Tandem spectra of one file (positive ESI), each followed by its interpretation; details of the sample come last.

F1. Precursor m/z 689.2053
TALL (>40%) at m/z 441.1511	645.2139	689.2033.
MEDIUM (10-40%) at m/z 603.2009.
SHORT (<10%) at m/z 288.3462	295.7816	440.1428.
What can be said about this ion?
Ion C31H38NaO16+, likely [M+Na]+ of C31H38O16; structure open. Class: Lignan glycosides. (p = 0.96). Observed at 5.0 min.
Fragment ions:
- 689.2033 = C31H38NaO16+ (precursor)
- 645.2139 = C30H38NaO14+ (CO2 lost)
- 441.1511 = C22H26NaO8+
- 440.1428 = C22H25NaO8+•

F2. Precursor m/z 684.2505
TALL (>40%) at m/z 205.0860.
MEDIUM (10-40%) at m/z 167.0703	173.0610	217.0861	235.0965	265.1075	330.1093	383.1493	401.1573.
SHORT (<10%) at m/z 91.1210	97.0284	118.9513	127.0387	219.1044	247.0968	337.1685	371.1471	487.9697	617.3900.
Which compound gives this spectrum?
Ion C31H42NO16+, likely [M+NH4]+ of C31H38O16; structure open. (p = 0.97). Observed at 5.0 min.
Candidates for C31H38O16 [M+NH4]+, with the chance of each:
- 0.22 COc1cc(C2OCC3C(c4cc(OC)c(OC5OC(COC(=O)CC(=O)O)C(O)C(O)C5O)c(OC)c4)OCC23)cc(OC)c1O (in silico)
- 0.78 other
Fragment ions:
- 383.1493 = C22H23O6+
- 371.1471 = C21H23O6+
- 330.1093 = C18H18O6+•
- 265.1075 = C14H17O5+
- 247.0968 = C14H15O4+
- 235.0965 = C13H15O4+
- 217.0861 = C13H13O3+
- 205.0860 = C12H13O3+
- 167.0703 = C9H11O3+
- 127.0387 = C6H7O3+
- 97.0284 = C5H5O2+

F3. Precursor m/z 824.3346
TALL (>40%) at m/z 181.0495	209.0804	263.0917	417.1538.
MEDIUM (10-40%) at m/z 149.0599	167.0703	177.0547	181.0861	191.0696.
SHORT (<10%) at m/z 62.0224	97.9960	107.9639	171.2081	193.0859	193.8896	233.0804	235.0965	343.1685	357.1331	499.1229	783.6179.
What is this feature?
Ion C39H54NO18+, likely [M+NH4]+ of C39H50O18; structure open. Class: Lignan glycosides. (p = 0.96). Observed at 5.1 min.
Candidates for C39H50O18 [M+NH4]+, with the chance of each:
- 0.09 COc1cc(C2OCC3C(c4cc(OC)c(OC(CO)C(O)c5cc(OC)c(OC6OC(CO)C(O)C(O)C6O)c(OC)c5)c(OC)c4)OCC23)cc(OC)c1O
- 0.07 COc1cc(C(O)C(CO)Oc2c(OC)cc(C3OCC4C(c5cc(OC)c(OC6OC(CO)C(O)C(O)C6O)c(OC)c5)OCC34)cc2OC)cc(OC)c1O
- 0.84 other
Fragment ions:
- 499.1229 = C25H23O11+
- 417.1538 = C22H25O8+
- 357.1331 = C20H21O6+
- 343.1685 = C24H23O2+
- 263.0917 = C14H15O5+
- 235.0965 = C13H15O4+
- 233.0804 = C13H13O4+
- 209.0804 = C11H13O4+
- 193.0859 = C11H13O3+
- 191.0696 = C11H11O3+
- 181.0861 = C10H13O3+
- 181.0495 = C9H9O4+
- 177.0547 = C10H9O3+
- 167.0703 = C9H11O3+
- 149.0599 = C9H9O2+

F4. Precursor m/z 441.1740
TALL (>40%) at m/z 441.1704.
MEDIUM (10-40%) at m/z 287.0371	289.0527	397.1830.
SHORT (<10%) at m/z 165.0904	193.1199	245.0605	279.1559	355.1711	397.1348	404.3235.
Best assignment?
Ion C19H30NaO10+, likely [M+Na]+ of C19H30O10; structure open. (p = 0.95). Observed at 5.1 min.
Fragment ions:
- 441.1704 = C19H30NaO10+ (precursor)
- 397.1830 = C18H30NaO8+ (CO2 lost)
- 355.1711 = C16H28NaO7+ (C3H2O3 lost)
- 289.0527 = C9H14NaO9+
- 287.0371 = C9H12NaO9+
- 279.1559 = C14H24NaO4+
- 193.1199 = C10H18NaO2+
- 165.0904 = C10H13O2+

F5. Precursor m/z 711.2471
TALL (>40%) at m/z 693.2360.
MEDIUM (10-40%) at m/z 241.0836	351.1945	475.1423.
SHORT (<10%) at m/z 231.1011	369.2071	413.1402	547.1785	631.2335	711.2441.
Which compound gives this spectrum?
Formula C34H40F2O14 ([M+H]+), rings plus double bonds: 14. No structure assigned. Observed at 5.1 min.
Fragment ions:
- 711.2441 = C34H41F2O14+ (precursor)
- 693.2360 = C34H39F2O13+ (H2O lost)
- 631.2335 = C33H37F2O10+ (CH4O4 lost)
- 351.1945 = C23H27O3+
- 241.0836 = C16H11F2+
- 231.1011 = C14H15O3+

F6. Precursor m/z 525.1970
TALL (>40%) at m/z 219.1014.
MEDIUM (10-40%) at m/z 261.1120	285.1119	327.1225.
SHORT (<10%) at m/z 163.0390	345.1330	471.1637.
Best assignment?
The ion is C25H33O12+. (p = 0.96). Observed at 5.1 min.
Fragment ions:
- 471.1637 = C25H27O9+ (3 H2O lost)
- 345.1330 = C19H21O6+
- 327.1225 = C19H19O5+
- 285.1119 = C17H17O4+
- 261.1120 = C15H17O4+
- 219.1014 = C13H15O3+
- 163.0390 = C9H7O3+

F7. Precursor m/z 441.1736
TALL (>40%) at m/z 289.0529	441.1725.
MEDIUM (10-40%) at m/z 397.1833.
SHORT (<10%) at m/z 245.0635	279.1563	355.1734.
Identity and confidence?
Ion C19H30NaO10+, likely [M+Na]+ of C19H30O10; structure open. (p = 0.93). Observed at 5.0 min.
Fragment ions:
- 441.1725 = C19H30NaO10+ (precursor)
- 397.1833 = C18H30NaO8+ (CO2 lost)
- 355.1734 = C16H28NaO7+ (C3H2O3 lost)
- 289.0529 = C9H14NaO9+
- 279.1563 = C14H24NaO4+
- 245.0635 = C8H14NaO7+

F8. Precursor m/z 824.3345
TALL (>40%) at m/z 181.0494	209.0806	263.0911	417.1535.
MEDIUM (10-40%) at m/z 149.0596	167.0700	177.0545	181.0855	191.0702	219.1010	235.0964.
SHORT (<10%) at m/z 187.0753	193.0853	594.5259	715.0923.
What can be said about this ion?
Ion C39H54NO18+, likely [M+NH4]+ of C39H50O18; structure open. Class: Lignan glycosides. (p = 0.96). Observed at 5.1 min.
Candidates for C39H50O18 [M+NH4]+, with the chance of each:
- 0.09 COc1cc(C2OCC3C(c4cc(OC)c(OC(CO)C(O)c5cc(OC)c(OC6OC(CO)C(O)C(O)C6O)c(OC)c5)c(OC)c4)OCC23)cc(OC)c1O
- 0.07 COc1cc(C(O)C(CO)Oc2c(OC)cc(C3OCC4C(c5cc(OC)c(OC6OC(CO)C(O)C(O)C6O)c(OC)c5)OCC34)cc2OC)cc(OC)c1O
- 0.84 other
Fragment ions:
- 417.1535 = C22H25O8+
- 263.0911 = C14H15O5+
- 235.0964 = C13H15O4+
- 219.1010 = C13H15O3+
- 209.0806 = C11H13O4+
- 193.0853 = C11H13O3+
- 191.0702 = C11H11O3+
- 187.0753 = C12H11O2+
- 181.0855 = C10H13O3+
- 181.0494 = C9H9O4+
- 177.0545 = C10H9O3+
- 167.0700 = C9H11O3+
- 149.0596 = C9H9O2+

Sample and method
Sample origin: Peperomia obtusifolia
Instrument: Orbitrap Fusion
Study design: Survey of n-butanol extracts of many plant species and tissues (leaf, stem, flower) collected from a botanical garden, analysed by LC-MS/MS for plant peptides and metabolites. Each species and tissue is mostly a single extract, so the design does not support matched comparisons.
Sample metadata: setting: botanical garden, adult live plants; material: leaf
Project: UM Matthaei botanical garden & Herbarium
Tags: Plant peptides
Repository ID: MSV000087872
